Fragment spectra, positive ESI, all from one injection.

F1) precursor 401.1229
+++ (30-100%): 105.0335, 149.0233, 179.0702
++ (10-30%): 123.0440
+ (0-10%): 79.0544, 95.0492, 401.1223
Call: Formula only (level 4): C21H20O8, [M+H]+. RT 234 s.
Fragment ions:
- 79.0544 C6H7+
- 95.0492 C6H7O+
- 105.0335 C7H5O+
- 123.0440 C7H7O2+
- 149.0233 C8H5O3+
- 179.0702 C10H11O3+
- 401.1223 precursor

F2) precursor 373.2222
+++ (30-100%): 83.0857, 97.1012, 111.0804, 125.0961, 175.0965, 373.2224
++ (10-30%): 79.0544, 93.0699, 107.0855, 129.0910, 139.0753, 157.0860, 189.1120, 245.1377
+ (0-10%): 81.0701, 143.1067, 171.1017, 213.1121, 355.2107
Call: Ion formula probably C19H33O7+. Confidence 0.88. RT 234 s.
Fragment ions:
- 79.0544 C6H7+
- 81.0701 C6H9+
- 83.0857 C6H11+
- 93.0699 C7H9+
- 97.1012 C7H13+
- 107.0855 C8H11+
- 111.0804 C7H11O+
- 129.0910 C7H13O2+
- 139.0753 C8H11O2+
- 143.1067 C8H15O2+
- 157.0860 C8H13O3+
- 171.1017 C9H15O3+
- 175.0965 C8H15O4+ (C11H18O3 lost)
- 189.1120 C9H17O4+ (C10H16O3 lost)
- 213.1121 C11H17O4+ (C8H16O3 lost)
- 245.1377 C12H21O5+ (C7H12O2 lost)
- 355.2107 C19H31O6+ (H2O lost)
- 373.2224 precursor

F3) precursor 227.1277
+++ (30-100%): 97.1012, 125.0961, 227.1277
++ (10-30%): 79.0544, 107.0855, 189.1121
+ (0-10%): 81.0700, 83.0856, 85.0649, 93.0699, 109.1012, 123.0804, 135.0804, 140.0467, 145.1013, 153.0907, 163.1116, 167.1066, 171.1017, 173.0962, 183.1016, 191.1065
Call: The ion is C12H19O4+. Confidence 1.00. RT 235 s.
Fragment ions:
- 79.0544 C6H7+ (C6H12O4 lost)
- 81.0700 C6H9+ (C6H10O4 lost)
- 83.0856 C6H11+ (C6H8O4 lost)
- 85.0649 C5H9O+ (C7H10O3 lost)
- 93.0699 C7H9+ (C5H10O4 lost)
- 97.1012 C7H13+ (C5H6O4 lost)
- 107.0855 C8H11+ (C4H8O4 lost)
- 109.1012 C8H13+ (C4H6O4 lost)
- 145.1013 C11H13+ (CH6O4 lost)
- 153.0907 C9H13O2+ (C3H6O2 lost)
- 163.1116 C11H15O+ (CH2O2 + H2O lost)
- 167.1066 C10H15O2+ (C2H4O2 lost)
- 171.1017 C9H15O3+ (C3H4O lost)
- 173.0962 C12H13O+ (3 H2O lost)
- 183.1016 C10H15O3+ (C2H4O lost)
- 189.1121 C9H17O4+ (C3H2 lost)
- 191.1065 C12H15O2+ (2 H2O lost)
- 227.1277 precursor

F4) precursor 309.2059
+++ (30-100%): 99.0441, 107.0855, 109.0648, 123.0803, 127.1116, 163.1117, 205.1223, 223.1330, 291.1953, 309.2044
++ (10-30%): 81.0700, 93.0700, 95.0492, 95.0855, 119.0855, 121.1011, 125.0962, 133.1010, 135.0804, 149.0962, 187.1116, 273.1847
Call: The ion is C18H29O4+. Confidence 0.99. RT 238 s.
Fragment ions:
- 81.0700 C6H9+
- 93.0700 C7H9+
- 95.0492 C6H7O+
- 95.0855 C7H11+
- 99.0441 C5H7O2+
- 107.0855 C8H11+
- 109.0648 C7H9O+
- 119.0855 C9H11+ (C9H18O4 lost)
- 127.1116 C8H15O+ (C10H14O3 lost)
- 133.1010 C10H13+ (C8H16O4 lost)
- 163.1117 C11H15O+ (C7H14O3 lost)
- 205.1223 C13H17O2+ (C5H12O2 lost)
- 223.1330 C13H19O3+ (C5H10O lost)
- 273.1847 C18H25O2+ (2 H2O lost)
- 291.1953 C18H27O3+ (H2O lost)
- 309.2044 precursor

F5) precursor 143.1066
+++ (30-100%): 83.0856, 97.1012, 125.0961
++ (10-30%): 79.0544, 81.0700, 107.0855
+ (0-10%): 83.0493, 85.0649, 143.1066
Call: The ion is C8H15O2+. Confidence 1.00. RT 238 s.
Fragment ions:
- 79.0544 C6H7+ (C2H8O2 lost)
- 81.0700 C6H9+ (C2H6O2 lost)
- 83.0493 C5H7O+ (C3H8O lost)
- 83.0856 C6H11+ (C2H4O2 lost)
- 85.0649 C5H9O+ (C3H6O lost)
- 97.1012 C7H13+ (CH2O2 lost)
- 107.0855 C8H11+ (2 H2O lost)
- 143.1066 precursor

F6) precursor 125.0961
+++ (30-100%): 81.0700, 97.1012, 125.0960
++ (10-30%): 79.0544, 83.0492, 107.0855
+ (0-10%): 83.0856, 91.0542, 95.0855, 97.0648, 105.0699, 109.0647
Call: The ion is C8H13O+. Confidence 1.00. RT 238 s.
Fragment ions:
- 79.0544 C6H7+ (C2H6O lost)
- 81.0700 C6H9+ (C2H4O lost)
- 83.0492 C5H7O+ (C3H6 lost)
- 83.0856 C6H11+ (C2H2O lost)
- 91.0542 C7H7+ (CH6O lost)
- 95.0855 C7H11+ (CH2O lost)
- 97.0648 C6H9O+ (C2H4 lost)
- 97.1012 C7H13+ (CO lost)
- 107.0855 C8H11+ (H2O lost)
- 109.0647 C7H9O+ (CH4 lost)

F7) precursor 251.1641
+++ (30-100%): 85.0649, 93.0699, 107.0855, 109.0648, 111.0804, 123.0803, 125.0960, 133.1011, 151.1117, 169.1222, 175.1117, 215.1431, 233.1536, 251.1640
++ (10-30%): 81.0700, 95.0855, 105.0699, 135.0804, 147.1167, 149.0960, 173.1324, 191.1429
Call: Likely formula C15H22O3 ([M+H]+, ion C15H23O3+). Confidence 0.79. RT 239 s.
Fragment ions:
- 81.0700 C6H9+ (C9H14O3 lost)
- 85.0649 C5H9O+ (C10H14O2 lost)
- 93.0699 C7H9+ (C8H14O3 lost)
- 95.0855 C7H11+ (C8H12O3 lost)
- 105.0699 C8H9+ (C7H14O3 lost)
- 107.0855 C8H11+ (C7H12O3 lost)
- 109.0648 C7H9O+ (C8H14O2 lost)
- 111.0804 C7H11O+ (C8H12O2 lost)
- 133.1011 C10H13+ (C5H10O3 lost)
- 147.1167 C11H15+ (C4H8O3 lost)
- 151.1117 C10H15O+ (C5H8O2 lost)
- 169.1222 C10H17O2+ (C5H6O lost)
- 173.1324 C13H17+ (C2H6O3 lost)
- 175.1117 C12H15O+ (C3H8O2 lost)
- 191.1429 C13H19O+ (C2H4O2 lost)
- 215.1431 C15H19O+ (2 H2O lost)
- 233.1536 C15H21O2+ (H2O lost)
- 251.1640 precursor

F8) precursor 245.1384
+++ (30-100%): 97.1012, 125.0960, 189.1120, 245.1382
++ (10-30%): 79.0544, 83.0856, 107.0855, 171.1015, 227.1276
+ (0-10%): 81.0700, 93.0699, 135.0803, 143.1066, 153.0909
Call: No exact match. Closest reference: Diethyl 2-methyl-3-oxosuccinate, CCOC(=O)C(=O)C(C)C(=O)OCC ([M+H]+ 203.0914), shifted by +42.0470 (+C3H6). Likely C12H20O5, observed as [M+H]+. The link is tentative. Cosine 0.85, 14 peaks. RT 240 s.
Fragment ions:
- 79.0544 C6H7+ (C6H14O5 lost)
- 81.0700 C6H9+ (C6H12O5 lost)
- 83.0856 C6H11+ (C6H10O5 lost)
- 93.0699 C7H9+ (C5H12O5 lost)
- 97.1012 C7H13+ (C5H8O5 lost)
- 107.0855 C8H11+ (C4H10O5 lost)
- 153.0909 C9H13O2+ (C3H8O3 lost)
- 171.1015 C9H15O3+ (C3H6O2 lost)
- 189.1120 C9H17O4+ (C3H4O lost)
- 245.1382 precursor

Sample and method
Study organism: Homo sapiens
Instrument: Q Exactive
Study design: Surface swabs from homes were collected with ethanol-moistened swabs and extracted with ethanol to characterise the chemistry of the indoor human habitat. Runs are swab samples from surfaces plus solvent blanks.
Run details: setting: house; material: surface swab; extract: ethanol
Project: Homechem LCMS data
